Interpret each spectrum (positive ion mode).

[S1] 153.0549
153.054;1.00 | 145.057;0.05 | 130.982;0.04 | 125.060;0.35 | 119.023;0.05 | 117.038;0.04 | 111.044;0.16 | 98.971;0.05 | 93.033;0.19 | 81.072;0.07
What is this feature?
Best structure, with high confidence: Vanillin, COc1cc(C=O)ccc1O (C8H8O3, [M+H]+). Likely class: Phenols. Confidence 0.92. Retention 134 s.
Structure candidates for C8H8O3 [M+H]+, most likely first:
- 0.92 Vanillin, COc1cc(C=O)ccc1O
- 0.08 other
Peaks:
- m/z 93.033 C6H5O+ (loss of C2H4O2)
- m/z 111.044 C6H7O2+ (loss of C2H2O)
- m/z 125.060 C7H9O2+ (loss of CO)
- m/z 153.054 C8H9O3+ precursor

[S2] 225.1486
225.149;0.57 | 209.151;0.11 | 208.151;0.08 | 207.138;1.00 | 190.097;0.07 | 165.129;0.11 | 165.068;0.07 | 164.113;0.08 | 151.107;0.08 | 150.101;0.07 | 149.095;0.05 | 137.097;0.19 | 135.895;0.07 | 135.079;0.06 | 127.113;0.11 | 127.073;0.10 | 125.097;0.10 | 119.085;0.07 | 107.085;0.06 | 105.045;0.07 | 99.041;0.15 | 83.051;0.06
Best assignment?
Composition C13H21O3+; not identified further. Confidence 0.98. Retention 180 s.
Structure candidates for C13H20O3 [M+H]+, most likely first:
- 0.14 Annuionone A, CC(=O)CCC1C2(C)COC1(C)CC(=O)C2
- 0.04 5,8-dioxadispiro[5.0.57.36]pentadecan-13-one, O=C1CCC2(CCCCO2)C12CCCCO2
- 0.82 other
Peaks:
- m/z 107.085 C8H11+
- m/z 119.085 C9H11+
- m/z 137.097 C9H13O+ (loss of C4H8O2)
- m/z 207.138 C13H19O2+ (loss of H2O)
- m/z 225.149 C13H21O3+ precursor

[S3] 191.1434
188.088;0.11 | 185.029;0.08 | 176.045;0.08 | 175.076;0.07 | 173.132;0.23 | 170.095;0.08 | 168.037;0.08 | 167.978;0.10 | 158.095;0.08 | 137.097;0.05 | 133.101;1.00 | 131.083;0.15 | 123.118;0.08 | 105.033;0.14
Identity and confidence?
Composition C13H19O+; not identified further. Confidence 0.96. Retention 213 s.
Structure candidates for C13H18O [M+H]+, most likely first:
- 0.08 4-(2,4,4-trimethylcyclohexa-1,5-dien-1-yl)but-3-en-2-one, CC(=O)C=CC1=C(C)CC(C)(C)C=C1
- 0.04 3-(4-Isopropylphenyl)isobutyraldehyde, CC(C=O)Cc1ccc(C(C)C)cc1
- 0.03 4-(2,6,6-trimethylcyclohexa-2,4-dien-1-yl)but-3-en-2-one, CC(=O)C=CC1C(C)=CC=CC1(C)C
- 0.85 other
Peaks:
- m/z 105.033 C7H5O+ (loss of C6H14)
- m/z 123.118 C9H15+ (loss of C4H4O)
- m/z 133.101 C10H13+ (loss of C3H6O)
- m/z 173.132 C13H17+ (loss of H2O)

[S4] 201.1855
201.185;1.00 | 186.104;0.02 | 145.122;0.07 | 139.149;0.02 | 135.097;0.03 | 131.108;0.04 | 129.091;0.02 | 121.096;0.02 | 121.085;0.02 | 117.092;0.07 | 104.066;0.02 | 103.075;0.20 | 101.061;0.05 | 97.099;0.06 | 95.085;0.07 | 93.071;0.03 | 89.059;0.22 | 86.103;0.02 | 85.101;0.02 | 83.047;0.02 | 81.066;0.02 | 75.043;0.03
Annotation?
Composition C12H25O2+; not identified further. Confidence 0.98. Retention 370 s.
Structure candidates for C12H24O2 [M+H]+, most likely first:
- 0.26 Dodecanoic acid, CCCCCCCCCCCC(=O)O
- 0.06 Decyl acetate, CCCCCCCCCCOC(C)=O
- 0.68 other
Peaks:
- m/z 75.043 C3H7O2+
- m/z 85.101 C6H13+
- m/z 95.085 C7H11+
- m/z 103.075 C5H11O2+ (loss of C7H14)
- m/z 129.091 C7H13O2+ (loss of C5H12)
- m/z 139.149 C10H19+ (loss of C2H6O2)
- m/z 145.122 C8H17O2+ (loss of C4H8)
- m/z 201.185 C12H25O2+ precursor

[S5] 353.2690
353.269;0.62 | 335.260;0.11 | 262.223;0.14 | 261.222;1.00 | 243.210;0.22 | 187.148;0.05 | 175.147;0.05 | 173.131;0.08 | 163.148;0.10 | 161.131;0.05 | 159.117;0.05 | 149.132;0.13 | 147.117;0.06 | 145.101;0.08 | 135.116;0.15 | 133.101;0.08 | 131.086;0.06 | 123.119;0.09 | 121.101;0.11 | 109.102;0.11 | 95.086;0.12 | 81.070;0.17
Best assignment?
Composition C21H37O4+; not identified further. Likely class: Fatty Acyls. Confidence 1.00. Retention 385 s.
Peaks:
- m/z 81.070 C6H9+
- m/z 95.086 C7H11+
- m/z 121.101 C9H13+
- m/z 131.086 C10H11+
- m/z 133.101 C10H13+
- m/z 145.101 C11H13+
- m/z 147.117 C11H15+
- m/z 149.132 C11H17+
- m/z 159.117 C12H15+
- m/z 163.148 C12H19+
- m/z 175.147 C13H19+
- m/z 187.148 C14H19+
- m/z 243.210 C18H27+
- m/z 261.222 C18H29O+ (loss of C3H8O3)
- m/z 353.269 C21H37O4+ precursor

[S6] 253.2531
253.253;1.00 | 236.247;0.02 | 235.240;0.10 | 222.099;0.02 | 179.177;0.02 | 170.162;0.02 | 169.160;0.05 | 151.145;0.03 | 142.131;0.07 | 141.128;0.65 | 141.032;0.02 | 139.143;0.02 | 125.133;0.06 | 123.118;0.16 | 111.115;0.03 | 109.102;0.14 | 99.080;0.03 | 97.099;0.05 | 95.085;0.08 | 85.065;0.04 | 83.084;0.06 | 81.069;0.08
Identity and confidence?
Composition C17H33O+; not identified further. Possibly formed in the source. Confidence 0.94. Retention 393 s.
Peaks:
- m/z 81.069 C6H9+
- m/z 85.065 C5H9O+
- m/z 95.085 C7H11+
- m/z 99.080 C6H11O+
- m/z 109.102 C8H13+
- m/z 125.133 C9H17+
- m/z 141.128 C9H17O+
- m/z 253.253 C17H33O+ precursor

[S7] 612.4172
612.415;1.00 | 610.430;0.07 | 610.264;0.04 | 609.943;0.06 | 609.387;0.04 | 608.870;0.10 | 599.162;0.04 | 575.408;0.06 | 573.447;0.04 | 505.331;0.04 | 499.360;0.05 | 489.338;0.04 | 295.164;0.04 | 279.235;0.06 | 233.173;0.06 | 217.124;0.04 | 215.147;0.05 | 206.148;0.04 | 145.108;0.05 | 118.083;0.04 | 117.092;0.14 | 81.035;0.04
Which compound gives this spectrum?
Not annotated. Retention 444 s.

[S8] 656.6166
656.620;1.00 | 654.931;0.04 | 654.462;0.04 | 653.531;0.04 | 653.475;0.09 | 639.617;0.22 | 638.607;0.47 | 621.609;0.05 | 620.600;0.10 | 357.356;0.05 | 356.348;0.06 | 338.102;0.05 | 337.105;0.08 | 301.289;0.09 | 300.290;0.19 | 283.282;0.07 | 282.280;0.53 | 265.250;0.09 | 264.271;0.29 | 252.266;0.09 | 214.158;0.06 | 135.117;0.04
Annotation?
Ion C40H82NO5+, likely [M+H]+ of C40H81NO5; structure open. Likely class: Sphingolipids. Confidence 0.95. Retention 541 s.
Peaks:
- m/z 135.117 C10H15+
- m/z 214.158 C15H20N+
- m/z 282.280 C18H36NO+
- m/z 300.290 C18H38NO2+
- m/z 301.289 C22H37+
- m/z 620.600 C40H78NO3+ (loss of 2 H2O)
- m/z 638.607 C40H80NO4+ (loss of H2O)
- m/z 656.620 C40H82NO5+ precursor

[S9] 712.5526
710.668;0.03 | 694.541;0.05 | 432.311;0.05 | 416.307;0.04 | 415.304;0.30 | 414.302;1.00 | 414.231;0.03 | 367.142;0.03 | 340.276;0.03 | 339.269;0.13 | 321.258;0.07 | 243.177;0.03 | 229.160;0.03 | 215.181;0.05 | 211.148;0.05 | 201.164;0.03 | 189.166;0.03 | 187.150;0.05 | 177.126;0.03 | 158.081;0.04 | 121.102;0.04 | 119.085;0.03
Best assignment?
Ion C44H74NO6+, likely [M+H]+ of C44H73NO6; structure open. Likely class: Steroids and steroid derivatives. Confidence 0.94. Retention 546 s.
Structure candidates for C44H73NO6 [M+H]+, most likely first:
- 0.48 CCCCCC=CCC=CCCCCCCCC(=O)OC1CCC2(C)C(CCC3C2CC(O)C2(C)C(C(C)CCC(=O)NCC(=O)O)CCC32)C1
- 0.52 other
Peaks:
- m/z 211.148 C16H19+
- m/z 321.258 C24H33+
- m/z 339.269 C24H35O+
- m/z 414.302 C26H40NO3+
- m/z 432.311 C26H42NO4+
- m/z 694.541 C44H72NO5+ (loss of H2O)

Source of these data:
Sample origin: Homo sapiens
Instrument: maXis
Sample: material: feces
Dataset: Danone fermentation study
